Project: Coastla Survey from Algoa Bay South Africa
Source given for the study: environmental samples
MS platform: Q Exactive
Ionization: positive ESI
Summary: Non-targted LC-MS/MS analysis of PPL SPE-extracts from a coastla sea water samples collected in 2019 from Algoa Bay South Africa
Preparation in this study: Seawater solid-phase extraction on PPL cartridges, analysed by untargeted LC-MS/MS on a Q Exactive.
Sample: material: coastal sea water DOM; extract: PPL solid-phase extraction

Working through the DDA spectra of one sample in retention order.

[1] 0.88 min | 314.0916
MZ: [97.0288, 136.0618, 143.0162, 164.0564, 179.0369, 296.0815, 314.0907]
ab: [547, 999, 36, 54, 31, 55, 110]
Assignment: [M+H]+, C11H15N5O4S, CS(=O)CC1OC(n2cnc3c(N)ncnc32)C(O)C1O, 5'-Deoxy-5'-(methylsulfinyl)adenosine [level 2].
Fragment ions: 314.0907 = precursor | 164.0564 = C6H6N5O+ (loss of C5H10O3S) | 143.0162 = C6H7O2S+ (loss of C5H9N5O2) | 136.0618 = C5H6N5+ protonated adenine | 97.0288 = C5H5O2+

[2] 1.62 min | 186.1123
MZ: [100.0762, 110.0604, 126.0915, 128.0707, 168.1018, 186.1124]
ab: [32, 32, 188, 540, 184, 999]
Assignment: Composition C9H16NO3+; not identified further. Confidence 1.00.
Fragment ions: 186.1124 = precursor | 168.1018 = C9H14NO2+ (loss of H2O) | 128.0707 = C6H10NO2+ (loss of C3H6O) | 126.0915 = C7H12NO+ (loss of C2H4O2) | 110.0604 = C6H8NO+ (loss of C3H8O2) | 100.0762 = C5H10NO+ (loss of C4H6O2)

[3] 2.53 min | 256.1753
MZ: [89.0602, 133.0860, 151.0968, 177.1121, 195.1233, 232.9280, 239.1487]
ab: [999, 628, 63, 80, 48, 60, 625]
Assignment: pentaethylene glycol, OCCOCCOCCOCCOCCO; C10H22O6, [M+NH4]+. No standard was run. Confidence 0.91.
Fragment ions: 239.1487 = C10H23O6+ (loss of NH3) | 195.1233 = C8H19O5+ (piece *OCCOCCOCCOCCO) | 177.1121 = C8H17O4+ (piece *CCOCCOCCOCCO) | 151.0968 = C6H15O4+ (piece *OCCOCCOCCO) | 133.0860 = C6H13O3+ (piece *CCOCCOCCO) | 89.0602 = C4H9O2+ (piece *CCOCCO)
Ranked candidates for C10H22O6 [M+NH4]+: pentaethylene glycol, OCCOCCOCCOCCOCCO: 0.91 | something else: 0.09

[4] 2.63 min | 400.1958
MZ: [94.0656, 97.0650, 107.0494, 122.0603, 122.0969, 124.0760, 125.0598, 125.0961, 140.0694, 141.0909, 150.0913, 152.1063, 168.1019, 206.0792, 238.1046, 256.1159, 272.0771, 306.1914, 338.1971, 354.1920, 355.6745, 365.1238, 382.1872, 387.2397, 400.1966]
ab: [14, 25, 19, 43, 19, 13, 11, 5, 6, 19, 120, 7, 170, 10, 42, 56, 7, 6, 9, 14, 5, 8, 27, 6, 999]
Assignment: Tentative: Onetine (C19H29NO8, [M+H]+), CC1CC(O)(C(C)O)C(=O)OC2CCN(C)CC=C(COC(=O)C1(C)O)C2=O, or a close isomer.
Fragment ions: 400.1966 = precursor | 382.1872 = C19H28NO7+ (loss of H2O) | 354.1920 = C18H28NO6+ (loss of CH2O2) | 338.1971 = C18H28NO5+ (loss of CH2O3) | 168.1019 = C9H14NO2+ | 152.1063 = C9H14NO+ | 150.0913 = C9H12NO+ | 141.0909 = C8H13O2+ | 125.0961 = C8H13O+ | 125.0598 = C7H9O2+ | 124.0760 = C7H10NO+ | 122.0969 = C8H12N+ | 122.0603 = C7H8NO+ | 107.0494 = C7H7O+ | 97.0650 = C6H9O+ | 94.0656 = C6H8N+

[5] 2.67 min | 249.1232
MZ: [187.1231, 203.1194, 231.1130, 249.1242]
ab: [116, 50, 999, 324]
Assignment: Likely formula C13H16N2O3 ([M+H]+, ion C13H17N2O3+). Confidence 0.72.
Fragment ions: 249.1242 = precursor | 231.1130 = C13H15N2O2+ (loss of H2O) | 187.1231 = C12H15N2+ (loss of CH2O3)
Ranked candidates for C13H16N2O3 [M+H]+: CC1=C(N2CC2)C(=O)C(CCO)=C(N2CC2)C1=O: 0.07 | Cc1c(CO)c2c(n1C)C(=O)C=C(N(C)C)C2=O: 0.07 | something else: 0.86

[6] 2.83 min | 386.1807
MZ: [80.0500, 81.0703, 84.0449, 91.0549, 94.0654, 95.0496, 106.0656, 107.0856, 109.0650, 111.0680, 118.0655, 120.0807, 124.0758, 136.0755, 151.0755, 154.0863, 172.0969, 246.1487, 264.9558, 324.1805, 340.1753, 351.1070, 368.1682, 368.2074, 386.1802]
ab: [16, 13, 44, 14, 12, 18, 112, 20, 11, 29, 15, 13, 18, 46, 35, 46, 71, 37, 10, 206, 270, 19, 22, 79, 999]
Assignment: Likely formula C18H27NO8 ([M+H]+, ion C18H28NO8+). Confidence 0.96.
Fragment ions: 386.1802 = precursor | 340.1753 = C17H26NO6+ (loss of CH2O2) | 324.1805 = C17H26NO5+ (loss of CH2O3) | 246.1487 = C15H20NO2+ (loss of C3H8O6) | 172.0969 = C8H14NO3+ | 154.0863 = C8H12NO2+ | 151.0755 = C9H11O2+ | 136.0755 = C8H10NO+ | 124.0758 = C7H10NO+ | 120.0807 = C8H10N+ | 118.0655 = C8H8N+ | 109.0650 = C7H9O+ | 107.0856 = C8H11+ | 106.0656 = C7H8N+ | 95.0496 = C6H7O+ | 94.0654 = C6H8N+ | 91.0549 = C7H7+ | 84.0449 = C4H6NO+ | 81.0703 = C6H9+ | 80.0500 = C5H6N+

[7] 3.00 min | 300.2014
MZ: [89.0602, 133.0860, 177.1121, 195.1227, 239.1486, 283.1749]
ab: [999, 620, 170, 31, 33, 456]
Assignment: Hexaethylene glycol, OCCOCCOCCOCCOCCOCCO; C12H26O7, [M+NH4]+. No standard was run. Confidence 0.95.
Fragment ions: 283.1749 = C12H27O7+ (loss of NH3) | 133.0860 = C6H13O3+ (piece *CCOCCOCCO) | 89.0602 = C4H9O2+ (piece *CCOCCO)
Ranked candidates for C12H26O7 [M+NH4]+: Hexaethylene glycol, OCCOCCOCCOCCOCCOCCO: 0.95 | something else: 0.05

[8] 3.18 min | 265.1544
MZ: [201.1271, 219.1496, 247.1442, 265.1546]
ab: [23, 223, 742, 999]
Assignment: Likely formula C14H20N2O3 ([M+H]+, ion C14H21N2O3+). Confidence 0.92.
Fragment ions: 265.1546 = precursor | 247.1442 = C14H19N2O2+ (loss of H2O) | 219.1496 = C13H19N2O+ (loss of CH2O2)

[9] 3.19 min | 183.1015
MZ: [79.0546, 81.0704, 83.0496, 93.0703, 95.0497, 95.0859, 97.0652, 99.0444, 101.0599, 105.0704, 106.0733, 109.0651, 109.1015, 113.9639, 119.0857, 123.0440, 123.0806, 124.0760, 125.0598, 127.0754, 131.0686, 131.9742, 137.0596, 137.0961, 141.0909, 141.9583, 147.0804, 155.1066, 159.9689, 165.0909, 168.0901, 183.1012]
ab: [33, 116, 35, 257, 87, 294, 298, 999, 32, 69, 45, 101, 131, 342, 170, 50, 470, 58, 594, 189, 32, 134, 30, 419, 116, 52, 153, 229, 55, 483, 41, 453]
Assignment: Composition C10H15O3+; not identified further. Confidence 1.00.
Fragment ions: 183.1012 = precursor | 165.0909 = C10H13O2+ (loss of H2O) | 155.1066 = C9H15O2+ (loss of CO) | 147.0804 = C10H11O+ (loss of 2 H2O) | 141.0909 = C8H13O2+ (loss of C2H2O) | 137.0961 = C9H13O+ (loss of CH2O2) | 127.0754 = C7H11O2+ (loss of C3H4O) | 125.0598 = C7H9O2+ (loss of C3H6O) | 123.0806 = C8H11O+ (loss of C2H4O2) | 123.0440 = C7H7O2+ (loss of C3H8O) | 119.0857 = C9H11+ (loss of CH2O2 + H2O) | 109.1015 = C8H13+ (loss of C2H2O3) | 109.0651 = C7H9O+ (loss of C3H6O2) | 105.0704 = C8H9+ (loss of C2H6O3) | 99.0444 = C5H7O2+ (loss of C5H8O) | 97.0652 = C6H9O+ (loss of C4H6O2) | 95.0859 = C7H11+ (loss of C3H4O3) | 95.0497 = C6H7O+ (loss of C4H8O2) | 93.0703 = C7H9+ (loss of C3H6O3) | 81.0704 = C6H9+ (loss of C4H6O3)

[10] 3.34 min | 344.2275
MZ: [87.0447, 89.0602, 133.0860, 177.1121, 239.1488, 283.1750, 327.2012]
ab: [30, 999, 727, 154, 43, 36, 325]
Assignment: heptaethylene glycol, OCCOCCOCCOCCOCCOCCOCCO; C14H30O8, [M+NH4]+. No standard was run. Confidence 0.96.
Fragment ions: 327.2012 = C14H31O8+ (loss of NH3) | 239.1488 = C10H23O6+ (piece *OCCOCCOCCOCCOCCO) | 177.1121 = C8H17O4+ (piece *CCOCCOCCOCCO) | 133.0860 = C6H13O3+ (piece *CCOCCOCCO) | 89.0602 = C4H9O2+ (piece *CCOCCO)
Ranked candidates for C14H30O8 [M+NH4]+: heptaethylene glycol, OCCOCCOCCOCCOCCOCCOCCO: 0.96 | something else: 0.04

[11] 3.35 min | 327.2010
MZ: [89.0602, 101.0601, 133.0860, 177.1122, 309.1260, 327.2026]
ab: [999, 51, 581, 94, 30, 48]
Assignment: Composition C14H31O8+; not identified further. Confidence 0.99.
Fragment ions: 327.2026 = precursor | 177.1122 = C8H17O4+ (loss of C6H14O4) | 133.0860 = C6H13O3+ (loss of C8H18O5) | 101.0601 = C5H9O2+ | 89.0602 = C4H9O2+

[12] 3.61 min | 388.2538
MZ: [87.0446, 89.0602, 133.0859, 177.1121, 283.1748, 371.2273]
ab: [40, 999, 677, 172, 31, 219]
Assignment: Octaethylene glycol, OCCOCCOCCOCCOCCOCCOCCOCCO; C16H34O9, [M+NH4]+. No standard was run. Confidence 0.91.
Fragment ions: 371.2273 = C16H35O9+ (loss of NH3) | 177.1121 = C8H17O4+ (piece *CCOCCOCCOCCO) | 133.0859 = C6H13O3+ (piece *CCOCCOCCO) | 89.0602 = C4H9O2+ (piece *CCOCCO) | 87.0446 = C4H7O2+
Ranked candidates for C16H34O9 [M+NH4]+: Octaethylene glycol, OCCOCCOCCOCCOCCOCCOCCOCCO: 0.91 | something else: 0.09

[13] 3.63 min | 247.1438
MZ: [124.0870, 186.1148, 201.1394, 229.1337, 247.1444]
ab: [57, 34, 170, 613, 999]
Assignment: Composition C14H19N2O2+; not identified further. Confidence 1.00.
Fragment ions: 247.1444 = precursor | 229.1337 = C14H17N2O+ (loss of H2O) | 201.1394 = C13H17N2+ (loss of CH2O2)

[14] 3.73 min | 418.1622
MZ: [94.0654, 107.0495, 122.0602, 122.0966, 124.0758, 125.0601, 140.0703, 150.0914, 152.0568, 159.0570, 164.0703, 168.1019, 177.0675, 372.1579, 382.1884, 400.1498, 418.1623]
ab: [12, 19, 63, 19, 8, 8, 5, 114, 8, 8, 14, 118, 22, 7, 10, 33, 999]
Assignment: Likely formula C19H28ClNO7 ([M+H]+, ion C19H29ClNO7+). Confidence 0.95.
Fragment ions: 418.1623 = precursor | 372.1579 = C18H27ClNO5+ (loss of CH2O2) | 177.0675 = C8H14ClO2+ | 168.1019 = C9H14NO2+ | 164.0703 = C9H10NO2+ | 159.0570 = C8H12ClO+ | 150.0914 = C9H12NO+ | 140.0703 = C7H10NO2+ | 125.0601 = C7H9O2+ | 124.0758 = C7H10NO+ | 122.0966 = C8H12N+ | 122.0602 = C7H8NO+ | 107.0495 = C7H7O+ | 94.0654 = C6H8N+
Ranked candidates for C19H28ClNO7 [M+H]+: Deactyldoronine, CC1CC(O)(C(C)Cl)C(=O)OC2CCN(C)CC=C(COC(=O)C1(C)O)C2=O: 0.30 | CC1C(C)C(O)(CCl)C(=O)OC2CCN(C)CC=C(COC(=O)C1(C)O)C2=O (in silico): 0.04 | something else: 0.66

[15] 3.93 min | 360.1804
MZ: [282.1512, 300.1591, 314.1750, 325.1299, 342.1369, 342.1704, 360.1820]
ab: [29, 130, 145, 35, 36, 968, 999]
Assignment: Composition C20H26NO5+; not identified further. Confidence 1.00.
Fragment ions: 360.1820 = precursor | 342.1704 = C20H24NO4+ (loss of H2O) | 314.1750 = C19H24NO3+ (loss of CH2O2) | 300.1591 = C18H22NO3+ (loss of C2H4O2)

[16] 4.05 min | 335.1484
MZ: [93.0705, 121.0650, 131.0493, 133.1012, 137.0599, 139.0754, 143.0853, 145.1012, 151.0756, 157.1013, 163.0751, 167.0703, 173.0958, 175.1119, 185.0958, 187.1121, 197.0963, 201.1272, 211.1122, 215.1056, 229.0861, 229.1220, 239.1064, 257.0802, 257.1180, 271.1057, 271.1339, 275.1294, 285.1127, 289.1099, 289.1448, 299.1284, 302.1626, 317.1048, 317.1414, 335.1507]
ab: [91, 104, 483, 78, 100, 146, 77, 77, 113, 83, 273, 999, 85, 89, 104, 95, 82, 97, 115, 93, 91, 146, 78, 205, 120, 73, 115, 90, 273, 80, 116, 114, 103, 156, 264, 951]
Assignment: Composition C18H23O6+; not identified further. Confidence 0.97.
Fragment ions: 335.1507 = precursor | 299.1284 = C18H19O4+ (loss of 2 H2O) | 289.1448 = C17H21O4+ (loss of CH2O2) | 285.1127 = C17H17O4+ (loss of CH6O2) | 275.1294 = C16H19O4+ (loss of C2H4O2) | 271.1339 = C17H19O3+ (loss of CH2O2 + H2O) | 257.1180 = C16H17O3+ (loss of C2H6O3) | 257.0802 = C15H13O4+ (loss of C3H10O2) | 239.1064 = C16H15O2+ (loss of C2H8O4) | 229.1220 = C15H17O2+ (loss of C3H6O4) | 229.0861 = C14H13O3+ (loss of C4H10O3) | 211.1122 = C15H15O+ (loss of C3H8O5) | 201.1272 = C14H17O+ (loss of C4H6O5) | 197.0963 = C14H13O+ (loss of C4H10O5) | 187.1121 = C13H15O+ (loss of C5H8O5) | 185.0958 = C13H13O+ (loss of C5H10O5) | 175.1119 = C12H15O+ (loss of C6H8O5) | 173.0958 = C12H13O+ (loss of C6H10O5) | 167.0703 = C9H11O3+ (loss of C9H12O3) | 163.0751 = C10H11O2+ (loss of C8H12O4) | 157.1013 = C12H13+ (loss of C6H10O6) | 151.0756 = C9H11O2+ (loss of C9H12O4) | 145.1012 = C11H13+ (loss of C7H10O6) | 143.0853 = C11H11+ (loss of C7H12O6) | 139.0754 = C8H11O2+ (loss of C10H12O4) | 137.0599 = C8H9O2+ (loss of C10H14O4) | 133.1012 = C10H13+ | 131.0493 = C9H7O+ | 121.0650 = C8H9O+ | 93.0705 = C7H9+

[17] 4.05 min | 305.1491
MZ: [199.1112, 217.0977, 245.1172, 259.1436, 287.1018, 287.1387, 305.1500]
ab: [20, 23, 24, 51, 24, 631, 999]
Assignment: Composition C16H21N2O4+; not identified further. Confidence 0.99.
Fragment ions: 305.1500 = precursor | 287.1387 = C16H19N2O3+ (loss of H2O) | 259.1436 = C15H19N2O2+ (loss of CH2O2)
Ranked candidates for C16H20N2O4 [M+H]+: CC1CC2OC(=O)C3(CCN=N3)C2C(O)C2(C)C(=O)C=CC12: 0.08 | CCC1C(=O)NC(C=C2NC(=O)C(CCC(=O)O)=C2C)=C1C: 0.05 | CCC1=C(C=C2NC(=O)C(CCC(=O)O)=C2C)NC(=O)C1C: 0.04 | something else: 0.83

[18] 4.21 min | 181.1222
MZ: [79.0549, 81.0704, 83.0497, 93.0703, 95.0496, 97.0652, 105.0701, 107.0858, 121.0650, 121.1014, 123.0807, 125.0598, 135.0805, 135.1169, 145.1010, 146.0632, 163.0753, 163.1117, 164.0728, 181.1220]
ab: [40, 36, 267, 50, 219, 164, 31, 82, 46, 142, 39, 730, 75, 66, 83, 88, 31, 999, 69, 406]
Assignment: Likely formula C11H16O2 ([M+H]+, ion C11H17O2+). Confidence 0.94.
Fragment ions: 181.1220 = precursor | 163.1117 = C11H15O+ (loss of H2O) | 145.1010 = C11H13+ (loss of 2 H2O) | 135.1169 = C10H15+ (loss of CH2O2) | 135.0805 = C9H11O+ (loss of C2H6O) | 125.0598 = C7H9O2+ (loss of C4H8) | 121.1014 = C9H13+ (loss of C2H4O2) | 121.0650 = C8H9O+ (loss of C3H8O) | 107.0858 = C8H11+ (loss of C3H6O2) | 97.0652 = C6H9O+ (loss of C5H8O) | 95.0496 = C6H7O+ (loss of C5H10O) | 93.0703 = C7H9+ (loss of C4H8O2) | 83.0497 = C5H7O+ (loss of C6H10O) | 79.0549 = C6H7+ (loss of C5H10O2)
Ranked candidates for C11H16O2 [M+H]+: 3-methyl-1-(7-oxabicyclo[2.2.1]heptan-2-yl)but-2-en-1-one, CC(C)=CC(=O)C1CC2CCC1O2: 0.10 | 2,2-dimethyl-5,6,7,8-tetrahydro-3H-chromen-4-one, CC1(C)CC(=O)C2=C(CCCC2)O1: 0.06 | CC(C)=CC(=O)CC1CCCC1=O (in silico): 0.03 | something else: 0.81
